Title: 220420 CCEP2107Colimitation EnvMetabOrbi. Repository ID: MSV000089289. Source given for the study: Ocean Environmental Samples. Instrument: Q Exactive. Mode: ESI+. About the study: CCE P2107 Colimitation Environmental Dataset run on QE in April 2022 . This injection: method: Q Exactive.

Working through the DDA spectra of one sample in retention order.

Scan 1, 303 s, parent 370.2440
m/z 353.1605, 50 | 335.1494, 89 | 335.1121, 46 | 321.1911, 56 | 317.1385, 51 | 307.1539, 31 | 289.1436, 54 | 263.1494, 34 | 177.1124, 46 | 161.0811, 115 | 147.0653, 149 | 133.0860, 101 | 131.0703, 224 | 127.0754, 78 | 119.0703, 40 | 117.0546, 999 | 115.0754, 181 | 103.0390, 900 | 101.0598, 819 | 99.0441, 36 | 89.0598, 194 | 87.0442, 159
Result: C16H36NO8+; most likely C16H32O8 as [M+NH4]+. No structure assigned. (p = 0.93).
Peak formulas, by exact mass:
  87.0442 = C4H7O2+
  89.0598 = C4H9O2+
  101.0598 = C5H9O2+
  103.0390 = C4H7O3+
  115.0754 = C6H11O2+
  117.0546 = C5H9O3+
  127.0754 = C7H11O2+
  131.0703 = C6H11O3+
  133.0860 = C6H13O3+
  147.0653 = C6H11O4+
  161.0811 = C7H13O4+
  177.1124 = C8H17O4+
  321.1911 = C15H29O7+

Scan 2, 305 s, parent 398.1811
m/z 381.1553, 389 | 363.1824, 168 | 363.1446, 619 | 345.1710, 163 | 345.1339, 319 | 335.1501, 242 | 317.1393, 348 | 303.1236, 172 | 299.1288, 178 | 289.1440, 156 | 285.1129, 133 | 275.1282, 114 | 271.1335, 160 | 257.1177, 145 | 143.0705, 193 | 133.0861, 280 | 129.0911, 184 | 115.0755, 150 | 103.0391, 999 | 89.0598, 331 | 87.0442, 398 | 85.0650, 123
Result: C19H28NO8+; most likely C19H24O8 as [M+NH4]+. No structure assigned. (p = 0.99).
Peak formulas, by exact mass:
  85.0650 = C5H9O+
  87.0442 = C4H7O2+
  89.0598 = C4H9O2+
  103.0391 = C4H7O3+
  115.0755 = C6H11O2+
  129.0911 = C7H13O2+
  133.0861 = C6H13O3+
  143.0705 = C7H11O3+
  257.1177 = C16H17O3+
  271.1335 = C17H19O3+
  275.1282 = C16H19O4+
  285.1129 = C17H17O4+
  289.1440 = C17H21O4+
  299.1288 = C18H19O4+
  303.1236 = C17H19O5+
  317.1393 = C18H21O5+
  335.1501 = C18H23O6+
  345.1339 = C19H21O6+
  363.1446 = C19H23O7+
  381.1553 = C19H25O8+

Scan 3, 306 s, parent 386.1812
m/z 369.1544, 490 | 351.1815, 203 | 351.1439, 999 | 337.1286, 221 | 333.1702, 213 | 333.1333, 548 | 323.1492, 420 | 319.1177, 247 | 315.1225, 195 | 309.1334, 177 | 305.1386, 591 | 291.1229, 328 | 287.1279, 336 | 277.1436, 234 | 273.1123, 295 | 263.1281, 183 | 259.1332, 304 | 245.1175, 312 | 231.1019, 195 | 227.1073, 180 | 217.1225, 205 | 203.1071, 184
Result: C18H28NO8+; most likely C18H24O8 as [M+NH4]+. No structure assigned. (p = 0.98).
Peak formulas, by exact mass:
  203.1071 = C13H15O2+
  217.1225 = C14H17O2+
  227.1073 = C15H15O2+
  245.1175 = C15H17O3+
  259.1332 = C16H19O3+
  263.1281 = C15H19O4+
  273.1123 = C16H17O4+
  277.1436 = C16H21O4+
  287.1279 = C17H19O4+
  291.1229 = C16H19O5+
  305.1386 = C17H21O5+
  309.1334 = C16H21O6+
  315.1225 = C18H19O5+
  319.1177 = C17H19O6+
  323.1492 = C17H23O6+
  333.1333 = C18H21O6+
  337.1286 = C17H21O7+
  351.1439 = C18H23O7+
  369.1544 = C18H25O8+

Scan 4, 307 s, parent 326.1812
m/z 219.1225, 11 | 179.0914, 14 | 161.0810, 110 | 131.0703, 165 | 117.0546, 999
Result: Composition C13H28NO8+; not identified further. Class: Carboxylic acids and derivatives. (p = 0.99).
Peak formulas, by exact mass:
  117.0546 = C5H9O3+
  131.0703 = C6H11O3+
  161.0810 = C7H13O4+

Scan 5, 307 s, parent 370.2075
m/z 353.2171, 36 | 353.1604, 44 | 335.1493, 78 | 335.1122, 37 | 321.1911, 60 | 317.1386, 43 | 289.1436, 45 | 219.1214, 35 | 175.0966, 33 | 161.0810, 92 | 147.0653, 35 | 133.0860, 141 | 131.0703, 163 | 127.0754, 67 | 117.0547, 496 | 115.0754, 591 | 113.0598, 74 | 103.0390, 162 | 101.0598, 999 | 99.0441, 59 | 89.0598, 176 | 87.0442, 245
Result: C15H32NO9+; most likely C15H28O9 as [M+NH4]+. No structure assigned. (p = 0.90).
Peak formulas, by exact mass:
  87.0442 = C4H7O2+
  89.0598 = C4H9O2+
  99.0441 = C5H7O2+
  101.0598 = C5H9O2+
  103.0390 = C4H7O3+
  113.0598 = C6H9O2+
  115.0754 = C6H11O2+
  117.0547 = C5H9O3+
  127.0754 = C7H11O2+
  131.0703 = C6H11O3+
  133.0860 = C6H13O3+
  161.0810 = C7H13O4+

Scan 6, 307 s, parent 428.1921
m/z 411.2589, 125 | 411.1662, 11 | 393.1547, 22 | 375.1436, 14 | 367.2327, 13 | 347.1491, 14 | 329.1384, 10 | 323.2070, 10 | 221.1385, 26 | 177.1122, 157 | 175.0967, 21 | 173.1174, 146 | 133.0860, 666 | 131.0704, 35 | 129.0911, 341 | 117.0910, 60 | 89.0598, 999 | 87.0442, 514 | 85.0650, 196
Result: C20H30NO9+; most likely C20H26O9 as [M+NH4]+. No structure assigned. (p = 0.96).
Peak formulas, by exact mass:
  85.0650 = C5H9O+
  87.0442 = C4H7O2+
  89.0598 = C4H9O2+
  117.0910 = C6H13O2+
  129.0911 = C7H13O2+
  133.0860 = C6H13O3+
  173.1174 = C9H17O3+
  177.1122 = C8H17O4+

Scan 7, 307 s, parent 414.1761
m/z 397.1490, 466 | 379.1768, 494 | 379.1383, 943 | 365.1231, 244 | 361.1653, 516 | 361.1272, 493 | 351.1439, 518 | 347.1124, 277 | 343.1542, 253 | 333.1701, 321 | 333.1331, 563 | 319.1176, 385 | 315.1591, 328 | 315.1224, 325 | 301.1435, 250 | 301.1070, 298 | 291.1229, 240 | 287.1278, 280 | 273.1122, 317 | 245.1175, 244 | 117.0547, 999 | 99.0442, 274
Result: C19H28NO9+; most likely C19H24O9 as [M+NH4]+. No structure assigned. (p = 0.97).
Peak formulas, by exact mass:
  99.0442 = C5H7O2+
  117.0547 = C5H9O3+
  245.1175 = C15H17O3+
  273.1122 = C16H17O4+
  287.1278 = C17H19O4+
  291.1229 = C16H19O5+
  301.1070 = C17H17O5+
  301.1435 = C18H21O4+
  315.1224 = C18H19O5+
  319.1176 = C17H19O6+
  333.1331 = C18H21O6+
  347.1124 = C18H19O7+
  351.1439 = C18H23O7+
  365.1231 = C18H21O8+
  379.1383 = C19H23O8+
  397.1490 = C19H25O9+

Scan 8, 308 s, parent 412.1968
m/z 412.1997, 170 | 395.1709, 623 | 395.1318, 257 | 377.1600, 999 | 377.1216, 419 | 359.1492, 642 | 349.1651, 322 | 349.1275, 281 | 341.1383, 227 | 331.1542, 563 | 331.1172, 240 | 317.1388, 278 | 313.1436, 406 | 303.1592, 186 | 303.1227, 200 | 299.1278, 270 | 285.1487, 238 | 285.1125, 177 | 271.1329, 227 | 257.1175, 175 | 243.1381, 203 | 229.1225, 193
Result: C20H30NO8+; most likely C20H26O8 as [M+NH4]+. No structure assigned. (p = 0.98).
Peak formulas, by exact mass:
  229.1225 = C15H17O2+
  243.1381 = C16H19O2+
  271.1329 = C17H19O3+
  285.1125 = C17H17O4+
  285.1487 = C18H21O3+
  299.1278 = C18H19O4+
  303.1227 = C17H19O5+
  303.1592 = C18H23O4+
  313.1436 = C19H21O4+
  317.1388 = C18H21O5+
  331.1172 = C18H19O6+
  331.1542 = C19H23O5+
  341.1383 = C20H21O5+
  349.1275 = C18H21O7+
  349.1651 = C19H25O6+
  359.1492 = C20H23O6+
  377.1600 = C20H25O7+
  395.1709 = C20H27O8+
  412.1997 = C20H30NO8+ precursor

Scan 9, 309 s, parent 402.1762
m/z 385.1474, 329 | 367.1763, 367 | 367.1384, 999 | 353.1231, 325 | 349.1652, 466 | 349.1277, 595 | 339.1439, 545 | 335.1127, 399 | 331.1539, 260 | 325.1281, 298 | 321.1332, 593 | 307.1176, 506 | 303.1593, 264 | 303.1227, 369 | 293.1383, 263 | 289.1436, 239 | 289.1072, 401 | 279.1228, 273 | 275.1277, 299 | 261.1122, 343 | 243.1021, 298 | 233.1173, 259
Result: C18H28NO9+; most likely C18H24O9 as [M+NH4]+. No structure assigned. (p = 0.99).
Peak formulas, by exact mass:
  233.1173 = C14H17O3+
  243.1021 = C15H15O3+
  261.1122 = C15H17O4+
  275.1277 = C16H19O4+
  279.1228 = C15H19O5+
  289.1072 = C16H17O5+
  289.1436 = C17H21O4+
  293.1383 = C16H21O5+
  303.1227 = C17H19O5+
  307.1176 = C16H19O6+
  321.1332 = C17H21O6+
  325.1281 = C16H21O7+
  335.1127 = C17H19O7+
  339.1439 = C17H23O7+
  349.1277 = C18H21O7+
  353.1231 = C17H21O8+
  367.1384 = C18H23O8+

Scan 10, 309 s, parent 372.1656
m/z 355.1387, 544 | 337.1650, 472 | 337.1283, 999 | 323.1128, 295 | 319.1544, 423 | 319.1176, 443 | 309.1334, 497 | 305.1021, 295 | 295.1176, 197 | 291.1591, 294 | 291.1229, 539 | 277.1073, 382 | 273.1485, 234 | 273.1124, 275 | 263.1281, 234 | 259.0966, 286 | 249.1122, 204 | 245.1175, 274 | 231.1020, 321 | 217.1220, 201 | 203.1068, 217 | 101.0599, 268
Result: C17H26NO8+; most likely C17H22O8 as [M+NH4]+. No structure assigned. (p = 0.94).
Peak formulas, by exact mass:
  101.0599 = C5H9O2+
  203.1068 = C13H15O2+
  217.1220 = C14H17O2+
  231.1020 = C14H15O3+
  245.1175 = C15H17O3+
  249.1122 = C14H17O4+
  259.0966 = C15H15O4+
  263.1281 = C15H19O4+
  273.1124 = C16H17O4+
  277.1073 = C15H17O5+
  291.1229 = C16H19O5+
  295.1176 = C15H19O6+
  305.1021 = C16H17O6+
  309.1334 = C16H21O6+
  319.1176 = C17H19O6+
  323.1128 = C16H19O7+
  337.1283 = C17H21O7+
  355.1387 = C17H23O8+

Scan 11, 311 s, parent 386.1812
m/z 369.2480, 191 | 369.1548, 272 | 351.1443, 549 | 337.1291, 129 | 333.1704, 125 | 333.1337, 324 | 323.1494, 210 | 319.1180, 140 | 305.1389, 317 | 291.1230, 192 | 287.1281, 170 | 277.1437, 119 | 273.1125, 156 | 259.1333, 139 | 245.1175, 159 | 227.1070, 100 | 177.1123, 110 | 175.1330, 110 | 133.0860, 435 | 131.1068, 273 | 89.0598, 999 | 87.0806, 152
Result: C18H28NO8+; most likely C18H24O8 as [M+NH4]+. No structure assigned. (p = 1.00).
Peak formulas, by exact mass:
  87.0806 = C5H11O+
  89.0598 = C4H9O2+
  131.1068 = C7H15O2+
  133.0860 = C6H13O3+
  175.1330 = C9H19O3+
  177.1123 = C8H17O4+
  227.1070 = C15H15O2+
  245.1175 = C15H17O3+
  259.1333 = C16H19O3+
  273.1125 = C16H17O4+
  277.1437 = C16H21O4+
  287.1281 = C17H19O4+
  291.1230 = C16H19O5+
  305.1389 = C17H21O5+
  319.1180 = C17H19O6+
  323.1494 = C17H23O6+
  333.1337 = C18H21O6+
  337.1291 = C17H21O7+
  351.1443 = C18H23O7+
  369.1548 = C18H25O8+

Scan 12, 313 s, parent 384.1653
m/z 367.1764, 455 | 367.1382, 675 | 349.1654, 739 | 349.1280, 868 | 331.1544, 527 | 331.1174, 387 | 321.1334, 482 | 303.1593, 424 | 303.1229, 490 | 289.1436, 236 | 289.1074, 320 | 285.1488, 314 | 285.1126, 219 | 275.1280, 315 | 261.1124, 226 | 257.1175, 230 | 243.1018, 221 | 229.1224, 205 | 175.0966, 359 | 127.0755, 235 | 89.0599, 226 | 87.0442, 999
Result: C18H26NO8+; most likely C18H22O8 as [M+NH4]+. No structure assigned. (p = 0.96).
Peak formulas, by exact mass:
  87.0442 = C4H7O2+
  89.0599 = C4H9O2+
  127.0755 = C7H11O2+
  175.0966 = C8H15O4+
  229.1224 = C15H17O2+
  243.1018 = C15H15O3+
  257.1175 = C16H17O3+
  261.1124 = C15H17O4+
  275.1280 = C16H19O4+
  285.1126 = C17H17O4+
  289.1074 = C16H17O5+
  289.1436 = C17H21O4+
  303.1229 = C17H19O5+
  321.1334 = C17H21O6+
  331.1174 = C18H19O6+
  349.1280 = C18H21O7+
  367.1382 = C18H23O8+

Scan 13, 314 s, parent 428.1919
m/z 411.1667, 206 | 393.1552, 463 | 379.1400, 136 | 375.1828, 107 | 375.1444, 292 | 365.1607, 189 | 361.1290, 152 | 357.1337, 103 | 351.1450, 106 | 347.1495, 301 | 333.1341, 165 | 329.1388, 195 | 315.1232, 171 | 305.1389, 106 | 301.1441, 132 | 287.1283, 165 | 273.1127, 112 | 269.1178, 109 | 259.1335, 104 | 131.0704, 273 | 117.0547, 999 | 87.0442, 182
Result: C20H30NO9+; most likely C20H26O9 as [M+NH4]+. No structure assigned. (p = 0.88).
Peak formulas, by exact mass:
  87.0442 = C4H7O2+
  117.0547 = C5H9O3+
  131.0704 = C6H11O3+
  259.1335 = C16H19O3+
  269.1178 = C17H17O3+
  287.1283 = C17H19O4+
  301.1441 = C18H21O4+
  305.1389 = C17H21O5+
  315.1232 = C18H19O5+
  329.1388 = C19H21O5+
  333.1341 = C18H21O6+
  347.1495 = C19H23O6+
  351.1450 = C18H23O7+
  357.1337 = C20H21O6+
  361.1290 = C19H21O7+
  365.1607 = C19H25O7+
  375.1444 = C20H23O7+
  379.1400 = C19H23O8+
  393.1552 = C20H25O8+

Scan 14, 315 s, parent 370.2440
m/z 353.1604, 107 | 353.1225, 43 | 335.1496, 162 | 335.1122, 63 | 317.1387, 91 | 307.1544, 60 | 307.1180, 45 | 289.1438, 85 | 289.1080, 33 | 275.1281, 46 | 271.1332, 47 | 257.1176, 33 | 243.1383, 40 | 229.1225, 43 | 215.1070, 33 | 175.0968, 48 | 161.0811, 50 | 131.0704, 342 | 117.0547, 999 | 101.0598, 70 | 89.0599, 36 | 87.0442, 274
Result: C16H36NO8+; most likely C16H32O8 as [M+NH4]+. No structure assigned. (p = 0.97).
Peak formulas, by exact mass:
  87.0442 = C4H7O2+
  101.0598 = C5H9O2+
  117.0547 = C5H9O3+
  131.0704 = C6H11O3+
  161.0811 = C7H13O4+
  175.0968 = C8H15O4+
Possible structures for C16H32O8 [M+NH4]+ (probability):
  0.14 COC(=O)COCCOCCOCCOCCOCCOC(C)C
  0.06 CCOC(=O)CCOCCOCCOCCOCCOCCOC
  0.80 none of these

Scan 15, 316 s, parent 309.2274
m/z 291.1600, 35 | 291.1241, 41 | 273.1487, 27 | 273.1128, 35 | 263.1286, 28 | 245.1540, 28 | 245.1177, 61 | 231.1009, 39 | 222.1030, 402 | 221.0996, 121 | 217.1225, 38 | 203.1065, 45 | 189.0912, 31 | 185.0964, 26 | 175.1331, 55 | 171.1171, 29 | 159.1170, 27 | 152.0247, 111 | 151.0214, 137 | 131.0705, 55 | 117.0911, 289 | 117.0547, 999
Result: C15H33O6+; most likely C15H32O6 as [M+H]+. No structure assigned. (p = 0.95).
Peak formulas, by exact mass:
  117.0547 = C5H9O3+
  117.0911 = C6H13O2+
  131.0705 = C6H11O3+
  175.1331 = C9H19O3+
Possible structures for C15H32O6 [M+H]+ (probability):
  0.10 PPG (5), CC(O)COC(C)COC(C)COC(C)COC(C)CO
  0.90 none of these

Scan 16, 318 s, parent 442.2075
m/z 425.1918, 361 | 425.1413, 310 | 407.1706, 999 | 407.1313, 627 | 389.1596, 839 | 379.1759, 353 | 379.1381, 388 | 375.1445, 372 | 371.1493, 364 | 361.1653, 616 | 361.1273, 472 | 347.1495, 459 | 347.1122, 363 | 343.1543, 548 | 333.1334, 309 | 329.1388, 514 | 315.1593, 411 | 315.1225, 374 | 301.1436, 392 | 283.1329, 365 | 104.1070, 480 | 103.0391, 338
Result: Composition C21H32NO9+; not identified further. (p = 0.99).
Peak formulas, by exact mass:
  103.0391 = C4H7O3+
  283.1329 = C18H19O3+
  301.1436 = C18H21O4+
  315.1225 = C18H19O5+
  315.1593 = C19H23O4+
  329.1388 = C19H21O5+
  333.1334 = C18H21O6+
  343.1543 = C20H23O5+
  347.1122 = C18H19O7+
  347.1495 = C19H23O6+
  361.1653 = C20H25O6+
  371.1493 = C21H23O6+
  375.1445 = C20H23O7+
  379.1381 = C19H23O8+
  379.1759 = C20H27O7+
  389.1596 = C21H25O7+
  407.1706 = C21H27O8+

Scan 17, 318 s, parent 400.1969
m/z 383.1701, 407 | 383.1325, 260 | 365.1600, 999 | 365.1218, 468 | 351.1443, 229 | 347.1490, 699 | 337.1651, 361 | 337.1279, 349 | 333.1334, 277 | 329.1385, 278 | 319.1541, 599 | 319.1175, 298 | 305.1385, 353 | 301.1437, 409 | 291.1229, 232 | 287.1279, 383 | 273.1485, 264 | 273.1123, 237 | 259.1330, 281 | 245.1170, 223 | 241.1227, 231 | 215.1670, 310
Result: Composition C19H30NO8+; not identified further. (p = 1.00).
Peak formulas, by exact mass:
  215.1670 = C15H21N+•
  241.1227 = C16H17O2+
  259.1330 = C16H19O3+
  273.1123 = C16H17O4+
  273.1485 = C17H21O3+
  287.1279 = C17H19O4+
  291.1229 = C16H19O5+
  301.1437 = C18H21O4+
  305.1385 = C17H21O5+
  319.1175 = C17H19O6+
  319.1541 = C18H23O5+
  329.1385 = C19H21O5+
  333.1334 = C18H21O6+
  337.1279 = C17H21O7+
  337.1651 = C18H25O6+
  347.1490 = C19H23O6+
  351.1443 = C18H23O7+
  365.1600 = C19H25O7+
  383.1701 = C19H27O8+

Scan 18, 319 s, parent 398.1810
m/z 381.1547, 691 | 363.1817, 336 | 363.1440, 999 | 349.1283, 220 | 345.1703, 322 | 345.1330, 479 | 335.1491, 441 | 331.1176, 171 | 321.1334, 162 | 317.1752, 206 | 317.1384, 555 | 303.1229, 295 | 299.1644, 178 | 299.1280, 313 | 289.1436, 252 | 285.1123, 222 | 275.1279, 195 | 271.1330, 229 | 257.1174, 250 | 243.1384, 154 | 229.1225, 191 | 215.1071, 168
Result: C19H28NO8+; most likely C19H24O8 as [M+NH4]+. No structure assigned. (p = 0.98).
Peak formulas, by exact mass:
  215.1071 = C14H15O2+
  229.1225 = C15H17O2+
  243.1384 = C16H19O2+
  257.1174 = C16H17O3+
  271.1330 = C17H19O3+
  275.1279 = C16H19O4+
  285.1123 = C17H17O4+
  289.1436 = C17H21O4+
  299.1280 = C18H19O4+
  303.1229 = C17H19O5+
  317.1384 = C18H21O5+
  321.1334 = C17H21O6+
  331.1176 = C18H19O6+
  335.1491 = C18H23O6+
  345.1330 = C19H21O6+
  349.1283 = C18H21O7+
  363.1440 = C19H23O7+
  381.1547 = C19H25O8+

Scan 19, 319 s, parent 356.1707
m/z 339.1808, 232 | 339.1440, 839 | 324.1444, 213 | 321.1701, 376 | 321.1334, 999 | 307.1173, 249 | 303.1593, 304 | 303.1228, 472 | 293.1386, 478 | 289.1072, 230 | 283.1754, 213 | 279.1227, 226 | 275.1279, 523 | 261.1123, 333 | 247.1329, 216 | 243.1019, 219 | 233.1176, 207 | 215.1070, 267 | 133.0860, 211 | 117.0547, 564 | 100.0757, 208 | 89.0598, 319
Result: Composition C17H26NO7+; not identified further. (p = 1.00).
Peak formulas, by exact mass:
  89.0598 = C4H9O2+
  117.0547 = C5H9O3+
  133.0860 = C6H13O3+
  215.1070 = C14H15O2+
  233.1176 = C14H17O3+
  243.1019 = C15H15O3+
  247.1329 = C15H19O3+
  261.1123 = C15H17O4+
  275.1279 = C16H19O4+
  279.1227 = C15H19O5+
  289.1072 = C16H17O5+
  293.1386 = C16H21O5+
  303.1228 = C17H19O5+
  307.1173 = C16H19O6+
  321.1334 = C17H21O6+
  324.1444 = C16H22NO6+
  339.1440 = C17H23O7+

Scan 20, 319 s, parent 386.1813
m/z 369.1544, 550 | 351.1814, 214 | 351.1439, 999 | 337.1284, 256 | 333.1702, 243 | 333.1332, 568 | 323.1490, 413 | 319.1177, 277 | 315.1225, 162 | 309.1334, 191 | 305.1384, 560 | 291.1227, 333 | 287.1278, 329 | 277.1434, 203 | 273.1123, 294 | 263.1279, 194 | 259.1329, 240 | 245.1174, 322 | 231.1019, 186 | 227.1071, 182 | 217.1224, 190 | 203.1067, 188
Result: C18H28NO8+; most likely C18H24O8 as [M+NH4]+. No structure assigned. (p = 0.98).
Peak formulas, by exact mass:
  203.1067 = C13H15O2+
  217.1224 = C14H17O2+
  227.1071 = C15H15O2+
  245.1174 = C15H17O3+
  259.1329 = C16H19O3+
  263.1279 = C15H19O4+
  273.1123 = C16H17O4+
  277.1434 = C16H21O4+
  287.1278 = C17H19O4+
  291.1227 = C16H19O5+
  305.1384 = C17H21O5+
  309.1334 = C16H21O6+
  315.1225 = C18H19O5+
  319.1177 = C17H19O6+
  323.1490 = C17H23O6+
  333.1332 = C18H21O6+
  337.1284 = C17H21O7+
  351.1439 = C18H23O7+
  369.1544 = C18H25O8+

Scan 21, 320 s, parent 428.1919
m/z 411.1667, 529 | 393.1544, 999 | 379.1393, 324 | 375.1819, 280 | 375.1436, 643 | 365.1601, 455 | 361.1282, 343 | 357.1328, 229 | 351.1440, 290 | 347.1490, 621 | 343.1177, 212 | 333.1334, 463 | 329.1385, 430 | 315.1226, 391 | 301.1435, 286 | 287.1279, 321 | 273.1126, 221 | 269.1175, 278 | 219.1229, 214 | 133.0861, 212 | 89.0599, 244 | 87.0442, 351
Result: C20H30NO9+; most likely C20H26O9 as [M+NH4]+. No structure assigned. (p = 0.99).
Peak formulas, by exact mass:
  87.0442 = C4H7O2+
  89.0599 = C4H9O2+
  133.0861 = C6H13O3+
  219.1229 = C10H19O5+
  269.1175 = C17H17O3+
  287.1279 = C17H19O4+
  301.1435 = C18H21O4+
  315.1226 = C18H19O5+
  329.1385 = C19H21O5+
  333.1334 = C18H21O6+
  343.1177 = C19H19O6+
  347.1490 = C19H23O6+
  351.1440 = C18H23O7+
  357.1328 = C20H21O6+
  361.1282 = C19H21O7+
  365.1601 = C19H25O7+
  375.1436 = C20H23O7+
  379.1393 = C19H23O8+
  393.1544 = C20H25O8+

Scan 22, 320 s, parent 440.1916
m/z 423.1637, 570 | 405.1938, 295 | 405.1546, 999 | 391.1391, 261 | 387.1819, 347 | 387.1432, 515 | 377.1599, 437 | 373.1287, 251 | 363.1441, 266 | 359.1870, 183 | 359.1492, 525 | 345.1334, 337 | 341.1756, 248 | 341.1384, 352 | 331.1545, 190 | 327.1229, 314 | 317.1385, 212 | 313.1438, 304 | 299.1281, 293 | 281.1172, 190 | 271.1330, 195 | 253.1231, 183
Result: C21H30NO9+; most likely C21H26O9 as [M+NH4]+. No structure assigned. (p = 0.98).
Peak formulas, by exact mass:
  271.1330 = C17H19O3+
  281.1172 = C18H17O3+
  299.1281 = C18H19O4+
  313.1438 = C19H21O4+
  317.1385 = C18H21O5+
  327.1229 = C19H19O5+
  331.1545 = C19H23O5+
  341.1384 = C20H21O5+
  345.1334 = C19H21O6+
  359.1492 = C20H23O6+
  363.1441 = C19H23O7+
  373.1287 = C20H21O7+
  377.1599 = C20H25O7+
  387.1432 = C21H23O7+
  391.1391 = C20H23O8+
  405.1546 = C21H25O8+

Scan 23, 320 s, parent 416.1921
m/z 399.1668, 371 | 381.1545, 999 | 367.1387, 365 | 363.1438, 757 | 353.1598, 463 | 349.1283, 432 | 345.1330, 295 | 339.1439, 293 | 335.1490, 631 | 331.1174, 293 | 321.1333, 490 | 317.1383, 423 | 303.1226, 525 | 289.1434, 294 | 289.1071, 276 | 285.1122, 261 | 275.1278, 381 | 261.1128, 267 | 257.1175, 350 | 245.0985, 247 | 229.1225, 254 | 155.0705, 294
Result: C19H30NO9+; most likely C19H26O9 as [M+NH4]+. No structure assigned. (p = 0.96).
Peak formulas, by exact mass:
  155.0705 = C8H11O3+
  257.1175 = C16H17O3+
  275.1278 = C16H19O4+
  285.1122 = C17H17O4+
  289.1071 = C16H17O5+
  289.1434 = C17H21O4+
  303.1226 = C17H19O5+
  317.1383 = C18H21O5+
  321.1333 = C17H21O6+
  331.1174 = C18H19O6+
  335.1490 = C18H23O6+
  339.1439 = C17H23O7+
  345.1330 = C19H21O6+
  349.1283 = C18H21O7+
  353.1598 = C18H25O7+
  363.1438 = C19H23O7+
  367.1387 = C18H23O8+
  381.1545 = C19H25O8+

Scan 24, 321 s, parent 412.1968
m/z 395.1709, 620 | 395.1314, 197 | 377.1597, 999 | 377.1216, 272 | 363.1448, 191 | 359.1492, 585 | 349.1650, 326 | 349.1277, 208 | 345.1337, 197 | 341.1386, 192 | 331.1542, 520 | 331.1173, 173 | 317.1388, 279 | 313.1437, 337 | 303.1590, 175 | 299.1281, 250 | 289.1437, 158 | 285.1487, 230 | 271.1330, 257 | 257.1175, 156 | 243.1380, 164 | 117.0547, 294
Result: C20H30NO8+; most likely C20H26O8 as [M+NH4]+. No structure assigned. (p = 0.97).
Peak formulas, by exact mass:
  117.0547 = C5H9O3+
  243.1380 = C16H19O2+
  271.1330 = C17H19O3+
  285.1487 = C18H21O3+
  289.1437 = C17H21O4+
  299.1281 = C18H19O4+
  303.1590 = C18H23O4+
  313.1437 = C19H21O4+
  317.1388 = C18H21O5+
  331.1173 = C18H19O6+
  331.1542 = C19H23O5+
  341.1386 = C20H21O5+
  345.1337 = C19H21O6+
  349.1277 = C18H21O7+
  349.1650 = C19H25O6+
  359.1492 = C20H23O6+
  363.1448 = C19H23O7+
  377.1597 = C20H25O7+
  395.1709 = C20H27O8+

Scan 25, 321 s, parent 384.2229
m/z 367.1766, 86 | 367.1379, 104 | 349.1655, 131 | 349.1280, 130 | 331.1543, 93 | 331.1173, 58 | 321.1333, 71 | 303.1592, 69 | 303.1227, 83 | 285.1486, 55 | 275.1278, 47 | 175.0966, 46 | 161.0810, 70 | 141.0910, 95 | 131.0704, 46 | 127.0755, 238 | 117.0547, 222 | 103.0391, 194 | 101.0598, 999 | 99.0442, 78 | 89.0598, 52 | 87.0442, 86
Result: C16H34NO9+; most likely C16H30O9 as [M+NH4]+. No structure assigned. (p = 0.96).
Peak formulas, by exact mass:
  87.0442 = C4H7O2+
  89.0598 = C4H9O2+
  99.0442 = C5H7O2+
  101.0598 = C5H9O2+
  103.0391 = C4H7O3+
  117.0547 = C5H9O3+
  127.0755 = C7H11O2+
  131.0704 = C6H11O3+
  141.0910 = C8H13O2+
  161.0810 = C7H13O4+
  175.0966 = C8H15O4+
